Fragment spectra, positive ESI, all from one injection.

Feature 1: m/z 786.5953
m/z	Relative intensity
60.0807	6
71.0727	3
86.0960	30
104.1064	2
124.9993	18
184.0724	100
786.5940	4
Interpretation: Ion formula C44H85NO8P+; adduct and structure open. Class: Glycerophospholipids. (p = 1.00). Retention 450 s.
Annotated peaks: 786.5940 C44H85NO8P+ precursor; 184.0724 C5H15NO4P+; 124.9993 C2H6O4P+; 86.0960 C5H12N+; 60.0807 C3H10N+

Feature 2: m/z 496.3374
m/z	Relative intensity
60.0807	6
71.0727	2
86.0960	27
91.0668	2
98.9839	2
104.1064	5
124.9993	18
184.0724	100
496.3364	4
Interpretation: Lipid: LPC 16:0 (C24H50NO7P, [M+H]+). Branching and the place of the chain on the backbone are not determined. Retention 451 s.
Annotated peaks: 496.3364 C24H51NO7P+ precursor; 184.0724 C5H15NO4P+; 124.9993 C2H6O4P+; 104.1064 C5H14NO+; 86.0960 C5H12N+; 60.0807 C3H10N+

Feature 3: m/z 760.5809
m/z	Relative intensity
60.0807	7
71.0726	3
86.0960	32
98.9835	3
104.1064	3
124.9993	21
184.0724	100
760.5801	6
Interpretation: Fragments are those of a phosphatidylcholine. Mass fits PC 34:1, C42H82NO8P, as [M+H]+. Sum composition; the individual chains are not resolved. Retention 451 s.
Annotated peaks: 760.5801 C42H83NO8P+ precursor; 184.0724 C5H15NO4P+; 124.9993 C2H6O4P+; 86.0960 C5H12N+; 60.0807 C3H10N+

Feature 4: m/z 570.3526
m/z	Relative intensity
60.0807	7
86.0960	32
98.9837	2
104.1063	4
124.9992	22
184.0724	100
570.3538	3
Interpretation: Lipid: LPC 22:5 (C30H52NO7P, [M+H]+). The chain is known only by its carbons and double bonds. Retention 453 s.
Annotated peaks: 570.3538 C30H53NO7P+ precursor; 184.0724 C5H15NO4P+; 124.9992 C2H6O4P+; 86.0960 C5H12N+; 60.0807 C3H10N+

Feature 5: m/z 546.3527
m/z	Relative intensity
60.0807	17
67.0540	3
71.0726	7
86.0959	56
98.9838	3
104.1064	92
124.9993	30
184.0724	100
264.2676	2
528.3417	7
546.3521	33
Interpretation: Level 3: LPC 20:3 | C28H52NO7P | [M+H]+. Retention 454 s.
Annotated peaks: 546.3521 C28H53NO7P+ precursor; 528.3417 C28H51NO6P+; 184.0724 C5H15NO4P+; 124.9993 C2H6O4P+; 104.1064 C5H14NO+; 86.0959 C5H12N+; 60.0807 C3H10N+

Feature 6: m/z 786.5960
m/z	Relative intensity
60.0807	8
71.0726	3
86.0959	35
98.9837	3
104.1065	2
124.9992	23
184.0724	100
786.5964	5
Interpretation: Lipid: PC 36:2 (C44H84NO8P, [M+H]+). Only the total of carbons and double bonds is known. Retention 454 s.
Annotated peaks: 786.5964 C44H85NO8P+ precursor; 184.0724 C5H15NO4P+; 124.9992 C2H6O4P+; 86.0959 C5H12N+; 60.0807 C3H10N+

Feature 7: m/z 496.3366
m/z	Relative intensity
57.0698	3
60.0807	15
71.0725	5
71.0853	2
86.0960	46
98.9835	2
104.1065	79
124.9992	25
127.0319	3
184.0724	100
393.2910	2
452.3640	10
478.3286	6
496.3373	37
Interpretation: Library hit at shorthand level: LPC 16:0 | C24H51NO7P | [M]+. Retention 455 s.
Annotated peaks: 496.3373 C24H51NO7P+ precursor; 478.3286 C24H49NO6P+; 184.0724 C5H15NO4P+; 124.9992 C2H6O4P+; 104.1065 C5H14NO+; 98.9835 H4O4P+; 86.0960 C5H12N+; 71.0853 C5H11+; 60.0807 C3H10N+; 57.0698 C4H9+

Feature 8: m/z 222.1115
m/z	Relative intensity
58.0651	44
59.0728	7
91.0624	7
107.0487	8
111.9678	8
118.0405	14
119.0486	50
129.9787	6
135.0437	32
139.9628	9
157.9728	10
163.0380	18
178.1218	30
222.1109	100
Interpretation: Ion formula C12H16NO3+; adduct and structure open. (p = 1.00). Retention 455 s.
Annotated peaks: 222.1109 C12H16NO3+ precursor; 178.1218 C11H16NO+; 163.0380 C9H7O3+; 135.0437 C8H7O2+; 119.0486 C8H7O+; 107.0487 C7H7O+; 58.0651 C3H8N+

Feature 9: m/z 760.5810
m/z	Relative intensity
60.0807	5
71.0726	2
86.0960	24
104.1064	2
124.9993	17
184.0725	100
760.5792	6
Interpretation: phosphatidylcholine; PC 34:1; C42H82NO8P; [M+H]+. Retention 455 s.
Annotated peaks: 760.5792 C42H83NO8P+ precursor; 184.0725 C5H15NO4P+; 124.9993 C2H6O4P+; 86.0960 C5H12N+; 60.0807 C3H10N+

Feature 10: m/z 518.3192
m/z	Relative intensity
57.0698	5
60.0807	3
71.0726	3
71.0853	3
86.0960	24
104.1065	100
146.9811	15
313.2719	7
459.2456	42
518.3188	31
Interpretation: C24H50NO7P, seen as [M+Na]+: LPC 16:0. Branching and the place of the chain on the backbone are not determined. (lysophosphatidylcholine). Retention 455 s.
Annotated peaks: 518.3188 C24H50NNaO7P+ precursor; 459.2456 C21H41NaO7P+; 313.2719 C19H37O3+; 146.9811 C2H5NaO4P+; 104.1065 C5H14NO+; 86.0960 C5H12N+; 71.0853 C5H11+; 60.0807 C3H10N+; 57.0698 C4H9+

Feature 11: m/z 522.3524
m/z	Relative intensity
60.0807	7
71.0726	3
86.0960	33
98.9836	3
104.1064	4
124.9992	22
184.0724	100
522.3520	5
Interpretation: Level 3: LPC 18:1 | C26H52NO7P | [M+H]+. Double-bond position and branching are not determined. Retention 456 s.
Annotated peaks: 522.3520 C26H53NO7P+ precursor; 184.0724 C5H15NO4P+; 124.9992 C2H6O4P+; 104.1064 C5H14NO+; 86.0960 C5H12N+; 60.0807 C3H10N+

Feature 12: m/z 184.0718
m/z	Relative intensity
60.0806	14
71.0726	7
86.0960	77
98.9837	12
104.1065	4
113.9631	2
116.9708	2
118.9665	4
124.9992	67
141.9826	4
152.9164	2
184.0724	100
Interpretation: Ion formula C5H15NO4P+; adduct and structure open. Possibly formed in the source. (p = 1.00). Retention 457 s.
Annotated peaks: 184.0724 C5H15NO4P+ precursor; 124.9992 C2H6O4P+; 104.1065 C5H14NO+; 98.9837 H4O4P+; 86.0960 C5H12N+; 60.0806 C3H10N+

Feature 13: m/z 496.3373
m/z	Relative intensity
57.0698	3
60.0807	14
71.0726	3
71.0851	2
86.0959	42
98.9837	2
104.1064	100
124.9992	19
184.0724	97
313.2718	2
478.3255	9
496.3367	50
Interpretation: lysophosphatidylcholine; LPC 16:0; C24H50NO7P; [M+H]+. Branching and the place of the chain on the backbone are not determined. Retention 458 s.
Annotated peaks: 496.3367 C24H51NO7P+ precursor; 478.3255 C24H49NO6P+; 184.0724 C5H15NO4P+; 124.9992 C2H6O4P+; 104.1064 C5H14NO+; 86.0959 C5H12N+; 60.0807 C3H10N+

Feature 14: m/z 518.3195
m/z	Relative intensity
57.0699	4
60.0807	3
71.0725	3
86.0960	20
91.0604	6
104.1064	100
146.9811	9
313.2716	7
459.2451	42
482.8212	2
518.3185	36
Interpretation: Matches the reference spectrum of LPC 16:0: C24H50NO7P, ion [M+Na]+. Branching and the place of the chain on the backbone are not determined. Compound class: lysophosphatidylcholine. Retention 459 s.
Annotated peaks: 518.3185 C24H50NNaO7P+ precursor; 459.2451 C21H41NaO7P+; 313.2716 C19H37O3+; 146.9811 C2H5NaO4P+; 104.1064 C5H14NO+; 86.0960 C5H12N+; 60.0807 C3H10N+; 57.0699 C4H9+

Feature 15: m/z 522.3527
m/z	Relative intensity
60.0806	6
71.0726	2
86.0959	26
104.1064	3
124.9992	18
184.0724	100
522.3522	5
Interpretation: Level 3: LPC 18:1 | C26H52NO7P | [M+H]+. Retention 459 s.
Annotated peaks: 522.3522 C26H53NO7P+ precursor; 184.0724 C5H15NO4P+; 124.9992 C2H6O4P+; 86.0959 C5H12N+; 60.0806 C3H10N+

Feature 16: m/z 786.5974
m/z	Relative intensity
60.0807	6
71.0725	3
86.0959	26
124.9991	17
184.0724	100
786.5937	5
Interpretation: phosphatidylcholine; PC 36:2; C44H84NO8P; [M+H]+. Sum composition; the individual chains are not resolved. Retention 460 s.
Annotated peaks: 786.5937 C44H85NO8P+ precursor; 184.0724 C5H15NO4P+; 124.9991 C2H6O4P+; 86.0959 C5H12N+; 60.0807 C3H10N+

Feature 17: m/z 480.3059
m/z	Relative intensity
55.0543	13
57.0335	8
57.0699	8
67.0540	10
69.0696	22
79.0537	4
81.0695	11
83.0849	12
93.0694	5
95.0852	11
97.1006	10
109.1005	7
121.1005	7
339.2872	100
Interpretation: [M+H]+ of LPE 18:1, C23H46NO7P (rule-based lipid annotation). Retention 460 s.
Annotated peaks: 339.2872 C21H39O3+; 121.1005 C9H13+; 109.1005 C8H13+; 97.1006 C7H13+; 95.0852 C7H11+; 93.0694 C7H9+; 83.0849 C6H11+; 81.0695 C6H9+; 79.0537 C6H7+; 69.0696 C5H9+; 67.0540 C5H7+; 57.0699 C4H9+; 57.0335 C3H5O+; 55.0543 C4H7+

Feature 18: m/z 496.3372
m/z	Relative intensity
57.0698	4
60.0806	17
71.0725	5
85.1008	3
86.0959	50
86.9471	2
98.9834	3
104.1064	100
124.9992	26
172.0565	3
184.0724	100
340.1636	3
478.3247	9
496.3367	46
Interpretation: LPC 16:0, C24H50NO7P, [M+H]+; lysophosphatidylcholine by its class-specific fragments. Retention 462 s.
Annotated peaks: 496.3367 C24H51NO7P+ precursor; 184.0724 C5H15NO4P+; 124.9992 C2H6O4P+; 104.1064 C5H14NO+; 86.0959 C5H12N+; 60.0806 C3H10N+

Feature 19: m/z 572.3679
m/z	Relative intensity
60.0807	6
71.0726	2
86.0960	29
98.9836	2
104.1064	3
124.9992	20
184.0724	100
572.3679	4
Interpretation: Lipid: LPC 22:4 (C30H54NO7P, [M+H]+). The chain is known only by its carbons and double bonds. Retention 462 s.
Annotated peaks: 572.3679 C30H55NO7P+ precursor; 184.0724 C5H15NO4P+; 124.9992 C2H6O4P+; 86.0960 C5H12N+; 60.0807 C3H10N+

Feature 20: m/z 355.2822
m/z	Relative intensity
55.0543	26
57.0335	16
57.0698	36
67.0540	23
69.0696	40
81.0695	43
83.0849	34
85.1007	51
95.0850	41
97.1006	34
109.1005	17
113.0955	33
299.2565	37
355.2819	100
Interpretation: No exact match. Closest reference: MG 16:1 ([M+H-H2O]+ 311.2581), shifted by +44.0262 (+C2H4O). (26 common, 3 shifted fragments) Ion formula C21H39O4+. The formula is firmer than the structure. Retention 462 s.
Annotated peaks: 355.2819 C21H39O4+ precursor; 113.0955 C7H13O+; 109.1005 C8H13+; 97.1006 C7H13+; 95.0850 C7H11+; 85.1007 C6H13+; 83.0849 C6H11+; 81.0695 C6H9+; 69.0696 C5H9+; 67.0540 C5H7+; 57.0698 C4H9+; 57.0335 C3H5O+; 55.0543 C4H7+

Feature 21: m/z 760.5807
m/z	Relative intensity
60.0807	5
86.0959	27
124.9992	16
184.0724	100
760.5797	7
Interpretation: Lipid: PC 34:1 (C42H82NO8P, [M+H]+). Only the total of carbons and double bonds is known. Retention 463 s.
Annotated peaks: 760.5797 C42H83NO8P+ precursor; 184.0724 C5H15NO4P+; 124.9992 C2H6O4P+; 86.0959 C5H12N+; 60.0807 C3H10N+

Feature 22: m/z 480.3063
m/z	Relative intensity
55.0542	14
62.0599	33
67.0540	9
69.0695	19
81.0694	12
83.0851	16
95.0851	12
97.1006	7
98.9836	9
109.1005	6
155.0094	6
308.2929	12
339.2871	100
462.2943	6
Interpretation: Fragments are those of a lysophosphatidylethanolamine. Mass fits LPE 18:1, C23H46NO7P, as [M+H]+. Retention 464 s.
Annotated peaks: 462.2943 C23H45NO6P+; 339.2871 C21H39O3+; 308.2929 C20H38NO+; 155.0094 C3H8O5P+; 109.1005 C8H13+; 98.9836 H4O4P+; 97.1006 C7H13+; 95.0851 C7H11+; 83.0851 C6H11+; 81.0694 C6H9+; 69.0695 C5H9+; 67.0540 C5H7+; 62.0599 C2H8NO+; 55.0542 C4H7+

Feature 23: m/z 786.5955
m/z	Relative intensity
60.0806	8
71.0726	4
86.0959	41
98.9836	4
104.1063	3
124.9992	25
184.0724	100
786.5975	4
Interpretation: Ion formula C44H85NO8P+; adduct and structure open. (p = 1.00). Retention 464 s.
Annotated peaks: 786.5975 C44H85NO8P+ precursor; 184.0724 C5H15NO4P+; 124.9992 C2H6O4P+; 86.0959 C5H12N+; 60.0806 C3H10N+

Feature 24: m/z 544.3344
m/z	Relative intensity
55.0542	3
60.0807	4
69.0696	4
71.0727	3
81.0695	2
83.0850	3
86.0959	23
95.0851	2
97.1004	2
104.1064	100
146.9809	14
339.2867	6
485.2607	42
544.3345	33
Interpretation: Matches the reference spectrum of LPC 18:1: C26H52NO7P, ion [M+Na]+. Retention 464 s.
Annotated peaks: 544.3345 C26H52NNaO7P+ precursor; 485.2607 C23H43NaO7P+; 146.9809 C2H5NaO4P+; 104.1064 C5H14NO+; 97.1004 C7H13+; 95.0851 C7H11+; 86.0959 C5H12N+; 83.0850 C6H11+; 81.0695 C6H9+

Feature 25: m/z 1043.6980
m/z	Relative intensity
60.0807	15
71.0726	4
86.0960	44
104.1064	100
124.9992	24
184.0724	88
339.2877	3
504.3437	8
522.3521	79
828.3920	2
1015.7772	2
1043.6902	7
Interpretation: Ion formula C52H105N2O14P2+; adduct and structure open. Class: Glycerophospholipids. (p = 0.99). Retention 467 s.
Annotated peaks: 184.0724 C5H15NO4P+; 104.1064 C5H14NO+; 86.0960 C5H12N+; 60.0807 C3H10N+

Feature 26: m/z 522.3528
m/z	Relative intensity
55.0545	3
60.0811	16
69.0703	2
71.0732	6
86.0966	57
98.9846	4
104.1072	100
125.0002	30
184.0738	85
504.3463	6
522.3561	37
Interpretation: LPC 18:1, C26H52NO7P, [M+H]+; lysophosphatidylcholine by its class-specific fragments. Retention 467 s.
Annotated peaks: 522.3561 C26H53NO7P+ precursor; 504.3463 C26H51NO6P+; 184.0738 C5H15NO4P+; 125.0002 C2H6O4P+; 104.1072 C5H14NO+; 98.9846 H4O4P+; 86.0966 C5H12N+; 60.0811 C3H10N+

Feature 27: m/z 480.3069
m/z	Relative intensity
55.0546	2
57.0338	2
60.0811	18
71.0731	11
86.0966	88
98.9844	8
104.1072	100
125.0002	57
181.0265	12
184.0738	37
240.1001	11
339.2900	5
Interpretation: Ion formula C23H47NO7P+; adduct and structure open. Class: Glycerophospholipids. (p = 1.00). Retention 467 s.
Annotated peaks: 339.2900 C21H39O3+; 184.0738 C5H15NO4P+; 181.0265 C5H10O5P+; 125.0002 C2H6O4P+; 104.1072 C5H14NO+; 98.9844 H4O4P+; 86.0966 C5H12N+; 60.0811 C3H10N+

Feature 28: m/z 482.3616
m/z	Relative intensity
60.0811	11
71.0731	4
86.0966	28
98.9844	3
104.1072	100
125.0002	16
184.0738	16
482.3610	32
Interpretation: Lipid LPC O-16:0 (C24H52NO6P, [M+H]+), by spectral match. Retention 467 s.
Annotated peaks: 482.3610 C24H53NO6P+ precursor; 184.0738 C5H15NO4P+; 125.0002 C2H6O4P+; 104.1072 C5H14NO+; 86.0966 C5H12N+; 60.0811 C3H10N+

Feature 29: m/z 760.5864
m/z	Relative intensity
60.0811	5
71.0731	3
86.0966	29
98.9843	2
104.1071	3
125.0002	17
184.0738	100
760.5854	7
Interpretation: Lipid: PC 34:1 (C42H82NO8P, [M+H]+). Sum composition; the individual chains are not resolved. Retention 467 s.
Annotated peaks: 760.5854 C42H83NO8P+ precursor; 184.0738 C5H15NO4P+; 125.0002 C2H6O4P+; 86.0966 C5H12N+; 60.0811 C3H10N+

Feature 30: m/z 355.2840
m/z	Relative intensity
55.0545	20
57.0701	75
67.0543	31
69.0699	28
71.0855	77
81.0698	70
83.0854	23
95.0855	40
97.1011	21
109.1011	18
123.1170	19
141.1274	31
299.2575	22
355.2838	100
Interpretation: Ion formula C21H39O4+; adduct and structure open. (p = 1.00). Retention 468 s.
Annotated peaks: 355.2838 C21H39O4+ precursor; 299.2575 C18H35O3+; 141.1274 C9H17O+; 123.1170 C9H15+; 109.1011 C8H13+; 97.1011 C7H13+; 95.0855 C7H11+; 83.0854 C6H11+; 81.0698 C6H9+; 71.0855 C5H11+; 69.0699 C5H9+; 67.0543 C5H7+; 57.0701 C4H9+; 55.0545 C4H7+

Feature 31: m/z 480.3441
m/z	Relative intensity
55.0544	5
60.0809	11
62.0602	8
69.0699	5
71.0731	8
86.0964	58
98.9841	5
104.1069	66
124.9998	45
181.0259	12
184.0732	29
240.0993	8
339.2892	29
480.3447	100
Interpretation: Level 3: C24H50NO6P | [M+H]+ | LPC O-16:1 or isomer. Retention 469 s.
Annotated peaks: 480.3447 C24H51NO6P+ precursor; 339.2892 C21H39O3+; 240.0993 C8H19NO5P+; 184.0732 C5H15NO4P+; 181.0259 C5H10O5P+; 124.9998 C2H6O4P+; 104.1069 C5H14NO+; 98.9841 H4O4P+; 86.0964 C5H12N+

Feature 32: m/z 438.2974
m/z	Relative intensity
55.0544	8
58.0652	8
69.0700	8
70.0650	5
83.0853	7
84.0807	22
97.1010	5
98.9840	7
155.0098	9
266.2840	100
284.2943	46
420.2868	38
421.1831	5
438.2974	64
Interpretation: [M+H]+ of C21H44NO6P. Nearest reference: LPE O-16:1; the fit is partial. The chain is known only by its carbons and double bonds. (ether lysophosphatidylethanolamine). Retention 469 s.
Annotated peaks: 438.2974 C21H45NO6P+ precursor; 420.2868 C21H43NO5P+; 284.2943 C18H38NO+; 266.2840 C18H36N+; 155.0098 C3H8O5P+; 98.9840 H4O4P+; 97.1010 C7H13+; 84.0807 C5H10N+; 83.0853 C6H11+

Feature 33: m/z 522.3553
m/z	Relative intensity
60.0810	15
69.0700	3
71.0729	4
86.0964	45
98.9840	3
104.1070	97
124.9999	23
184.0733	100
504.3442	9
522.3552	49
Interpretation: Lipid: LPC 18:1 (C26H52NO7P, [M+H]+). Double-bond position and branching are not determined. Retention 471 s.
Annotated peaks: 522.3552 C26H53NO7P+ precursor; 504.3442 C26H51NO6P+; 184.0733 C5H15NO4P+; 124.9999 C2H6O4P+; 104.1070 C5H14NO+; 86.0964 C5H12N+; 60.0810 C3H10N+

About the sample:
Sample origin: Homo sapiens
Mass spectrometer: Q Exactive
Clinical group: cystic fibrosis
Treatment: before Trikafta
Project: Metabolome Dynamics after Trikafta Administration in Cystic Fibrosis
